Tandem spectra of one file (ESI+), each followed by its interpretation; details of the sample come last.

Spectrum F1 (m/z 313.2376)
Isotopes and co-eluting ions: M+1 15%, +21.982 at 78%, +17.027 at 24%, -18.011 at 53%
HIGH: 69.0697 [C5H9+], 81.0697 [C6H9+], 83.0853 [C6H11+], 95.0853 [C7H11+], 97.0645 [C6H9O+], 107.0853 [C8H11+], 109.1009 [C8H13+], 121.1009 [C9H13+ (C9H20O4 lost)], 123.0414, 123.0802 [C8H11O+ (C10H22O3 lost)], 123.1166 [C9H15+ (C9H18O4 lost)], 135.1167 [C10H15+ (C8H18O4 lost)], 181.0832 | MID: 55.0541 [C4H7+], 57.0697 [C4H9+], 67.0540 [C5H7+], 71.0853 [C5H11+], 85.0645 [C5H9O+], 93.0697 [C7H9+], 97.1009 [C7H13+], 101.0595 [C5H9O2+], 109.0645 [C7H9O+], 111.0436 [C6H7O2+], 111.0804 [C7H11O+], 111.1167 [C8H15+], 113.0596 [C6H9O2+], 115.0752 [C6H11O2+ (C12H22O2 lost)], 125.0958 [C8H13O+ (C10H20O3 lost)], 127.0754 [C7H11O2+ (C11H22O2 lost)], 127.1114 [C8H15O+ (C10H18O3 lost)], 137.0958 [C9H13O+ (C9H20O3 lost)], 137.1323 [C10H17+ (C8H16O4 lost)], 149.1324 [C11H17+ (C7H16O4 lost)], 151.1479 [C11H19+ (C7H14O4 lost)], 183.0625, 191.1793 [C14H23+ (C4H10O4 lost)]
-> Composition C18H33O4+; not identified further. (p = 1.00). RT 812 s. Collision energy 35.

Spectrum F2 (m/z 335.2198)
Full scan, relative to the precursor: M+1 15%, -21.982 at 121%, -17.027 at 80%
HIGH: 69.0696 [C5H9+], 81.0697 [C6H9+], 95.0853 [C7H11+], 97.0646 [C6H9O+], 109.0644 [C7H9O+], 109.1010 [C8H13+], 115.0751 [C6H11O2+], 121.1009 [C9H13+], 123.0802 [C8H11O+], 335.2199 [C18H32NaO4+ precursor] | MID: 55.0541 [C4H7+], 57.0697 [C4H9+], 59.0491 [C3H7O+], 67.0540 [C5H7+], 83.0855 [C6H11+], 93.0362, 93.0697 [C7H9+], 99.0438 [C5H7O2+], 101.0595 [C5H9O2+], 107.0853 [C8H11+], 111.0438 [C6H7O2+], 113.0594 [C6H9O2+], 119.0853 [C9H11+], 123.1165 [C9H15+], 125.0598 [C7H9O2+], 125.0958 [C8H13O+], 133.1010 [C10H13+], 135.1166 [C10H15+], 137.0958 [C9H13O+ (C9H19NaO3 lost)], 139.0751 [C8H11O2+ (C10H21NaO2 lost)], 147.1167 [C11H15+ (C7H17NaO4 lost)], 149.1318 [C11H17+ (C7H15NaO4 lost)], 151.0753 [C9H11O2+ (C9H21NaO2 lost)], 151.1115 [C10H15O+ (C8H17NaO3 lost)], 159.1165 [C12H15+ (C6H17NaO4 lost)], 161.1326 [C12H17+ (C6H15NaO4 lost)]
-> Composition C18H32NaO4+; not identified further. Another ion of the same compound would help confirm this. (p = 0.95). RT 813 s. Collision energy 35.

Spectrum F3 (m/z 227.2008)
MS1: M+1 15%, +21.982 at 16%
HIGH: 69.0697 [C5H9+ (C9H18O2 lost)], 81.0697 [C6H9+ (C8H18O2 lost)], 83.0853 [C6H11+ (C8H16O2 lost)], 85.0646 [C5H9O+ (C9H18O lost)], 95.0853 [C7H11+ (C7H16O2 lost)], 99.0802 [C6H11O+ (C8H16O lost)], 107.0853 [C8H11+ (C6H16O2 lost)], 109.1010 [C8H13+ (C6H14O2 lost)], 121.1010 [C9H13+ (C5H14O2 lost)], 123.0803 [C8H11O+ (C6H16O lost)], 123.1166 [C9H15+ (C5H12O2 lost)], 135.1166, 149.1323 [C11H17+ (C3H10O2 lost)], 151.1479 [C11H19+ (C3H8O2 lost)], 191.1793 [C14H23+ (2 H2O lost)] | MID: 43.0177 [C2H3O+ (C12H24O lost)], 55.0541 [C4H7+ (C10H20O2 lost)], 57.0697 [C4H9+ (C10H18O2 lost)], 93.0697 [C7H9+ (C7H18O2 lost)], 97.0647 [C6H9O+ (C8H18O lost)], 97.1009 [C7H13+ (C7H14O2 lost)], 109.0646 [C7H9O+ (C7H18O lost)], 111.0803 [C7H11O+ (C7H16O lost)], 111.1167 [C8H15+ (C6H12O2 lost)], 113.0595 [C6H9O2+ (C8H18 lost)], 113.0957 [C7H13O+ (C7H14O lost)], 117.9794, 119.9750, 125.0958 [C8H13O+ (C6H14O lost)], 127.1115 [C8H15O+ (C6H12O lost)], 139.1116 [C9H15O+ (C5H12O lost)], 141.1274 [C9H17O+ (C5H10O lost)], 153.1273 [C10H17O+ (C4H10O lost)], 169.0857 | LOW: 137.1322 [C10H17+ (C4H10O2 lost)], 163.1113
-> Ion C14H27O2+, likely [M+H]+ of C14H26O2; structure open. (p = 0.95). RT 817 s. Collision energy 20.

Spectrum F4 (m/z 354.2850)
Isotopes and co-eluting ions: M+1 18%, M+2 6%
HIGH: 103.0751 [C5H11O2+] | MID: 59.0490 [C3H7O+]
-> Ion C17H40NO6+, likely [M+NH4]+ of C17H36O6; structure open. Likely class: Organooxygen compounds. (p = 0.93). RT 825 s. Collision energy 20.
Ranked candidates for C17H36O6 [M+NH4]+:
- CCCCOCCOCCOCOCCOCCOCCCC 0.42
- something else 0.58

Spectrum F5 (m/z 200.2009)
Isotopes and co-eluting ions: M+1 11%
HIGH: 41.0385 [C3H5+ (C9H21NO lost)], 43.0541 [C3H7+ (C9H19NO lost)], 57.0697 [C4H9+ (C8H17NO lost)], 70.0649 [C4H8N+ (C8H18O lost)], 71.0490 [C4H7O+ (C8H19N lost)], 74.0962 [C4H12N+ (C8H14O lost)], 88.0755 [C4H10NO+ (C8H16 lost)], 130.1588 [C8H20N+ (C4H6O lost)], 144.1381 [C8H18NO+ (C4H8 lost)], 200.2007 [C12H26NO+ precursor] | MID: 55.9342, 114.9713 | LOW: 96.9607
-> Ion C12H26NO+, likely [M+H]+ of C12H25NO; structure open. (p = 0.97). RT 831 s. Collision energy 35.
Ranked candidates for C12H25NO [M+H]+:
- N,N-dibutylbutanamide, CCCCN(CCCC)C(=O)CCC 0.47
- something else 0.53

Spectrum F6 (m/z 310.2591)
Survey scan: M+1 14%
HIGH: 59.0490 [C3H7O+], 103.0751 [C5H11O2+] | MID: 131.1064 [C7H15O2+ (C8H21NO3 lost)] | LOW: 87.0438 [C4H7O2+]
-> Ion C15H36NO5+, likely [M+NH4]+ of C15H32O5; structure open. (p = 0.97). RT 833 s. Collision energy 20.
Ranked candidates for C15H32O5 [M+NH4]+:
- CCCCOCCOCCOCOCCOCCCC (in silico) 0.19
- something else 0.81

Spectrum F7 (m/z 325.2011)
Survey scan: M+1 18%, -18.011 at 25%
HIGH: 109.1010 [C8H13+], 123.0802 [C8H11O+], 209.1171 [C12H17O3+ (C6H12O2 lost)], 237.1118 [C13H17O4+ (C5H12O lost)] | MID: 57.0697 [C4H9+], 69.0697 [C5H9+], 81.0697 [C6H9+], 83.0853 [C6H11+], 93.0698 [C7H9+], 95.0853 [C7H11+], 97.0646 [C6H9O+], 107.0853 [C8H11+], 109.0646 [C7H9O+], 111.0439 [C6H7O2+], 111.0803 [C7H11O+], 113.0595 [C6H9O2+], 115.0388 [C5H7O3+], 119.0855 [C9H11+], 121.1009 [C9H13+], 123.1167 [C9H15+], 135.0804 [C9H11O+ (C9H18O4 lost)], 135.1166 [C10H15+ (C8H14O5 lost)], 137.0959 [C9H13O+ (C9H16O4 lost)], 139.0754 [C8H11O2+ (C10H18O3 lost)], 145.1009 [C11H13+ (C7H16O5 lost)], 153.0546 [C8H9O3+ (C10H20O2 lost)], 161.1324 [C12H17+ (C6H12O5 lost)], 163.1116 [C11H15O+ (C7H14O4 lost)], 169.0858 [C9H13O3+ (C9H16O2 lost)], 177.1272 [C12H17O+ (C6H12O4 lost)], 181.0496 [C9H9O4+ (C9H20O lost)], 191.1067 [C12H15O2+ (C6H14O3 lost)], 267.1202 | LOW: 125.0959 [C8H13O+], 159.1171 [C12H15+ (C6H14O5 lost)], 193.0837
-> Composition C18H29O5+; not identified further. (p = 0.95). RT 838 s. Collision energy 35.

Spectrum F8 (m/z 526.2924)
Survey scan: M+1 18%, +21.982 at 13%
HIGH: 385.2733 [C25H37O3+ (C2H8NO4P lost)] | MID: 386.2766
-> Composition C27H45NO7P+; not identified further. (p = 0.99). RT 840 s. Collision energy 20.

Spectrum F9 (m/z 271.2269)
HIGH: 55.0541 [C4H7+], 57.0698 [C4H9+], 67.0540 [C5H7+], 69.0697 [C5H9+], 71.0489 [C4H7O+], 71.0853 [C5H11+], 81.0696 [C6H9+ (C10H22O3 lost)], 83.0853 [C6H11+ (C10H20O3 lost)], 85.0646 [C5H9O+ (C11H22O2 lost)], 95.0853 [C7H11+ (C9H20O3 lost)], 97.0646 [C6H9O+ (C10H22O2 lost)], 97.1010 [C7H13+ (C9H18O3 lost)], 99.0440 [C5H7O2+ (C11H24O lost)], 99.0803 [C6H11O+ (C10H20O2 lost)], 101.0596 [C5H9O2+ (C11H22O lost)], 107.0854 [C8H11+ (C8H20O3 lost)], 109.1010 [C8H13+ (C8H18O3 lost)], 111.0802 [C7H11O+ (C9H20O2 lost)], 111.1166 [C8H15+ (C8H16O3 lost)], 113.0594 [C6H9O2+ (C10H22O lost)], 115.0751 [C6H11O2+ (C10H20O lost)], 121.1010 [C9H13+ (C7H18O3 lost)], 123.0802 [C8H11O+ (C8H20O2 lost)], 123.1166 [C9H15+ (C7H16O3 lost)], 133.1009 [C10H13+ (C6H18O3 lost)], 135.1166 [C10H15+ (C6H16O3 lost)], 137.0958 [C9H13O+ (C7H18O2 lost)], 137.1322 [C10H17+ (C6H14O3 lost)], 147.1166 [C11H15+ (C5H16O3 lost)], 149.1325 [C11H17+ (C5H14O3 lost)], 151.1479 [C11H19+ (C5H12O3 lost)], 153.1271 [C10H17O+ (C6H14O2 lost)], 161.1324, 207.2105 [C15H27+ (CH2O2 + H2O lost)], 217.1949 [C16H25+ (3 H2O lost)], 271.2266 [C16H31O3+ precursor]
-> Composition C16H31O3+; not identified further. (p = 0.97). RT 853 s. Collision energy 20.

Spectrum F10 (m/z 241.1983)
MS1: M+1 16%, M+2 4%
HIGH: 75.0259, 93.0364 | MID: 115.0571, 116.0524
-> Unassigned. RT 856 s. Collision energy 35.

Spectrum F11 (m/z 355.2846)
HIGH: 55.0540 [C4H7+], 69.0697 [C5H9+], 73.0466, 81.0696 [C6H9+], 83.0853 [C6H11+], 91.0572, 95.0853 [C7H11+], 97.0646 [C6H9O+], 97.1009 [C7H13+], 109.1009 [C8H13+], 121.1008 [C9H13+], 123.0802 [C8H11O+], 123.1166 [C9H15+], 151.1479 [C11H19+] | MID: 57.0697 [C4H9+], 67.0540 [C5H7+], 71.0853 [C5H11+], 93.0697 [C7H9+], 99.0437 [C5H7O2+], 101.0595 [C5H9O2+], 103.0751 [C5H11O2+], 107.0853 [C8H11+], 109.0646 [C7H9O+], 111.0803 [C7H11O+], 113.0595 [C6H9O2+], 115.0751 [C6H11O2+], 123.0414, 125.0207, 135.1165 [C10H15+], 137.0958 [C9H13O+], 137.1322 [C10H17+], 139.0749 [C8H11O2+], 149.1321 [C11H17+], 183.0625, 223.0941, 285.0094
-> Ion C21H39O4+, likely [M+H]+ of C21H38O4; structure open. (p = 0.92). RT 861 s. Collision energy 35.
Ranked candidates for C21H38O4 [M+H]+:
- Plakortide F, CCC=CC(CC)CCCC1(CC)CC(CC)C(CC(=O)OC)OO1 0.06
- CCC=CC(CC)CC(C)CC1(CC)CC(CC)C(CC(=O)O)OO1 0.05
- CCC=CC(CC)CC(C)CC1(CC)CC(C)C(CC(=O)OC)OO1 0.05
- CC=CC(CC)CC(C)CC1(CC)CC(CC)C(CC(=O)OC)OO1 0.04
- CCCCC(C)CC(CC)CC1(C)C=C(CC)C(CC(=O)OC)OO1 0.03
- something else 0.77

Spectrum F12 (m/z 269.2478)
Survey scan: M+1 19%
HIGH: 69.0697 [C5H9+], 83.0853 [C6H11+ (C11H22O2 lost)], 95.0853 [C7H11+ (C10H22O2 lost)], 109.1009 [C8H13+ (C9H20O2 lost)], 111.1166 [C8H15+ (C9H18O2 lost)], 121.1010 [C9H13+ (C8H20O2 lost)], 123.0802 [C8H11O+ (C9H22O lost)], 123.1166 [C9H15+ (C8H18O2 lost)], 127.1115 [C8H15O+ (C9H18O lost)], 137.1322 [C10H17+ (C7H16O2 lost)], 149.1322 | MID: 55.0540 [C4H7+], 57.0697 [C4H9+], 67.0540 [C5H7+], 71.0853 [C5H11+ (C12H22O2 lost)], 75.0259, 81.0697 [C6H9+ (C11H24O2 lost)], 85.0646 [C5H9O+ (C12H24O lost)], 93.0365, 97.0645 [C6H9O+ (C11H24O lost)], 97.1010 [C7H13+ (C10H20O2 lost)], 99.0803 [C6H11O+ (C11H22O lost)], 107.0853 [C8H11+ (C9H22O2 lost)], 109.0645 [C7H9O+ (C10H24O lost)], 113.0593 [C6H9O2+ (C11H24 lost)], 125.0958 [C8H13O+ (C9H20O lost)], 135.1166 [C10H15+ (C7H18O2 lost)], 151.1479 [C11H19+ (C6H14O2 lost)], 163.1479, 165.0907, 177.1635, 191.1792 [C14H23+ (C3H10O2 lost)], 223.2049 [C15H27O+ (C2H6O lost)], 228.2322, 233.2262 [C17H29+ (2 H2O lost)], 251.2001
-> Ion C17H33O2+, likely [M+H]+ of C17H32O2; structure open. (p = 0.84). RT 869 s. Collision energy 20.
Ranked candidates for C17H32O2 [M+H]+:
- CC(O)CC1C(C)(O)CCC2C(C)(C)CCCC21C 0.16
- something else 0.84

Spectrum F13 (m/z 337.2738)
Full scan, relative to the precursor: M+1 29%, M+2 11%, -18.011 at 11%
HIGH: 69.0697 [C5H9+], 81.0697 [C6H9+], 83.0853 [C6H11+], 95.0853 [C7H11+], 97.0646 [C6H9O+], 107.0853 [C8H11+], 109.1010 [C8H13+], 121.1010 [C9H13+], 123.0802 [C8H11O+], 123.1166 [C9H15+], 135.1166 [C10H15+], 137.0958 [C9H13O+], 149.1323 [C11H17+ (C10H20O3 lost)], 151.1479 [C11H19+ (C10H18O3 lost)] | MID: 55.0541 [C4H7+], 57.0697 [C4H9+], 67.0540 [C5H7+], 71.0853 [C5H11+], 85.0281 [C4H5O2+], 85.0646 [C5H9O+], 93.0697 [C7H9+], 97.1009 [C7H13+], 101.0594 [C5H9O2+], 109.0645 [C7H9O+], 111.0438 [C6H7O2+], 111.0801 [C7H11O+], 111.1166 [C8H15+], 113.0594 [C6H9O2+], 119.0853 [C9H11+], 125.0958 [C8H13O+], 127.1116 [C8H15O+], 133.1009 [C10H13+], 137.1323 [C10H17+], 161.1321 [C12H17+ (C9H20O3 lost)], 163.1479 [C12H19+ (C9H18O3 lost)], 191.1791 [C14H23+ (C7H14O3 lost)]
-> Composition C21H37O3+; not identified further. (p = 0.99). RT 881 s. Collision energy 35.

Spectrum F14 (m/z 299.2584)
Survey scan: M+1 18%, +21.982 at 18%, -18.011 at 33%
HIGH: 57.0697 [C4H9+], 69.0697 [C5H9+], 81.0697 [C6H9+], 83.0853 [C6H11+], 95.0853 [C7H11+], 97.1009 [C7H13+], 109.1009 [C8H13+ (C10H22O3 lost)], 111.1166 [C8H15+ (C10H20O3 lost)], 121.1010 [C9H13+ (C9H22O3 lost)], 123.1165 [C9H15+ (C9H20O3 lost)], 135.1165 [C10H15+ (C8H20O3 lost)], 149.1323 [C11H17+ (C7H18O3 lost)], 263.2368 [C18H31O+ (2 H2O lost)], 299.2577 [C18H35O3+ precursor] | MID: 55.0541, 67.0540 [C5H7+], 71.0854 [C5H11+], 97.0645 [C6H9O+], 99.0802 [C6H11O+], 111.0800 [C7H11O+ (C11H24O2 lost)], 113.0594, 123.0802 [C8H11O+ (C10H24O2 lost)], 125.1321 [C9H17+ (C9H18O3 lost)], 133.1008 [C10H13+ (C8H22O3 lost)], 137.1323 [C10H17+ (C8H18O3 lost)], 147.1167 [C11H15+ (C7H20O3 lost)], 151.1479 [C11H19+ (C7H16O3 lost)], 153.1269 [C10H17O+ (C8H18O2 lost)], 161.1321 [C12H17+ (C6H18O3 lost)], 163.1479 [C12H19+ (C6H16O3 lost)], 165.1268, 179.1429, 235.2419, 245.2258 [C18H29+ (3 H2O lost)], 253.2523, 281.2479 [C18H33O2+ (H2O lost)]
-> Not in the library, but it fragments like FA 18:2 offset by +18.0106 = +H2O. That gives C18H35O3+. Suggests water added: a hydrated form, or a less dehydrated ion of the same compound. The scaffold is a hypothesis. RT 886 s. Collision energy 20.

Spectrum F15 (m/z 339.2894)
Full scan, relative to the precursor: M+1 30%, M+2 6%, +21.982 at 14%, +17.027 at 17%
HIGH: 95.0855 [C7H11+], 109.1011 [C8H13+], 113.0596, 123.0803 [C8H11O+], 123.1168 [C9H15+], 137.1324 [C10H17+], 149.1324 [C11H17+ (C10H22O3 lost)], 151.1480 [C11H19+ (C10H20O3 lost)], 163.1480 [C12H19+ (C9H20O3 lost)], 191.1793 [C14H23+ (C7H16O3 lost)], 321.2786 [C21H37O2+ (H2O lost)] | MID: 69.0698 [C5H9+], 81.0697 [C6H9+], 83.0854 [C6H11+], 85.0647 [C5H9O+], 97.1011 [C7H13+], 107.0854 [C8H11+], 111.0803 [C7H11O+], 111.1166 [C8H15+], 121.1012 [C9H13+], 127.1116 [C8H15O+], 135.1167 [C10H15+], 137.0959, 139.1116 [C9H15O+], 155.1065, 161.1322 [C12H17+ (C9H22O3 lost)], 165.1637 [C12H21+ (C9H18O3 lost)], 167.1429 [C11H19O+ (C10H20O2 lost)], 177.1638 [C13H21+ (C8H18O3 lost)], 179.1429 [C12H19O+ (C9H20O2 lost)], 189.1637, 193.1588, 275.2733 [C20H35+ (CH2O2 + H2O lost)], 285.2579 [C21H33+ (3 H2O lost)], 303.2685 [C21H35O+ (2 H2O lost)], 339.2891 [C21H39O3+ precursor]
-> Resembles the [M+H-H2O]+ spectrum of 8-hydroxy-8-(3-octyloxiran-2-yl)octanoic acid (CCCCCCCCC1OC1C(O)CCCCCCC(=O)O, m/z 297.2424); the precursor differs by +C3H6. That gives C21H39O3+. The link is tentative. RT 889 s. Collision energy 20.

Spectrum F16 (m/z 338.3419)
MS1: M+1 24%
HIGH: 55.0541 [C4H7+], 57.0697 [C4H9+], 69.0697 [C5H9+], 71.0854 [C5H11+], 81.0697 [C6H9+], 83.0854 [C6H11+], 93.0696 [C7H9+], 95.0853 [C7H11+], 97.0646 [C6H9O+], 97.1010 [C7H13+], 107.0854 [C8H11+], 109.1010 [C8H13+], 111.0802 [C7H11O+], 111.1166 [C8H15+], 121.1009 [C9H13+], 123.1166 [C9H15+], 125.0958 [C8H13O+], 135.1166 [C10H15+], 137.0959 [C9H13O+], 149.1323 [C11H17+ (C11H27NO lost)], 151.1480 [C11H19+ (C11H25NO lost)] | MID: 59.0490 [C3H7O+], 67.0541 [C5H7+], 85.1010 [C6H13+], 86.0599 [C4H8NO+], 100.0755 [C5H10NO+], 101.0595, 114.0911 [C6H12NO+], 123.0803 [C8H11O+], 137.1322 [C10H17+], 139.1116 [C9H15O+ (C13H29N lost)], 151.1117 [C10H15O+ (C12H29N lost)], 161.1324 [C12H17+ (C10H27NO lost)], 163.1479 [C12H19+ (C10H25NO lost)], 179.1428 [C12H19O+ (C10H25N lost)], 191.1794
-> Ion C22H44NO+, likely [M+H]+ of C22H43NO; structure open. (p = 0.94). RT 891 s. Collision energy 35.

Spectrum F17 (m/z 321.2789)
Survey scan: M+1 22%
HIGH: 69.0696 [C5H9+], 95.0853 [C7H11+], 109.1009 [C8H13+], 121.1009 [C9H13+], 123.1166 [C9H15+ (C12H22O2 lost)], 137.0958 [C9H13O+ (C12H24O lost)], 139.1115 [C9H15O+ (C12H22O lost)] | MID: 55.0540 [C4H7+], 57.0697 [C4H9+], 67.0540 [C5H7+], 81.0696 [C6H9+], 83.0853 [C6H11+], 85.0646 [C5H9O+], 93.0697 [C7H9+], 97.0645 [C6H9O+], 97.1009 [C7H13+], 107.0853 [C8H11+], 111.0801 [C7H11O+], 111.1165 [C8H15+], 113.0595 [C6H9O2+], 119.0853 [C9H11+], 123.0802 [C8H11O+ (C13H26O lost)], 135.1165 [C10H15+ (C11H22O2 lost)], 137.1322 [C10H17+ (C11H20O2 lost)], 149.1322 [C11H17+ (C10H20O2 lost)], 151.1115 [C10H15O+ (C11H22O lost)], 151.1477 [C11H19+ (C10H18O2 lost)], 161.1321 [C12H17+ (C9H20O2 lost)], 163.1113 [C11H15O+ (C10H22O lost)], 163.1479 [C12H19+ (C9H18O2 lost)], 165.1271 [C11H17O+ (C10H20O lost)], 177.1271 [C12H17O+ (C9H20O lost)], 179.1428 [C12H19O+ (C9H18O lost)] | LOW: 109.0646 [C7H9O+], 125.0955 [C8H13O+ (C13H24O lost)], 193.1584 [C13H21O+ (C8H16O lost)]
-> Composition C21H37O2+; not identified further. (p = 0.99) Co-elutes with F15, which gives this ion as a fragment: possibly formed in the source. RT 891 s. Collision energy 35.

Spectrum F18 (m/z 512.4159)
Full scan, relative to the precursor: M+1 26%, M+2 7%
HIGH: 133.0858 [C6H13O3+], 327.2010 [C14H31O8+ (C12H27N lost)] | MID: 89.0596 [C4H9O2+], 177.1121 [C8H17O4+], 328.2044
-> Ion C26H58NO8+, likely [M+NH4]+ of C26H54O8; structure open. (p = 0.96). RT 900 s. Collision energy 20.
Ranked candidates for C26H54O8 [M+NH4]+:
- Dodecylheptaglycol, CCCCCCCCCCCCOCCOCCOCCOCCOCCOCCOCCO 0.18
- CCCCCCCCCCC(C)OCCOCCOCCOCCOCCOCCOCCO (in silico) 0.07
- CCCCCCCC(CCCC)OCCOCCOCCOCCOCCOCCOCCO 0.06
- something else 0.69

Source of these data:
Species: Homo sapiens
Instrument: Thermo Orbitrap Fusion Lumos Tribrid
Study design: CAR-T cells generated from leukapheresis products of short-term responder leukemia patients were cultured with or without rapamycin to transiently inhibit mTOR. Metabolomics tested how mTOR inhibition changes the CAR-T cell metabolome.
Run details: treatment: rapamycin (mTOR inhibitor); health: leukemia, short-term responder to CD19 CAR T therapy; material: CAR-T cells; method: reversed-phase positive mode; outcome: Short term responders
Title: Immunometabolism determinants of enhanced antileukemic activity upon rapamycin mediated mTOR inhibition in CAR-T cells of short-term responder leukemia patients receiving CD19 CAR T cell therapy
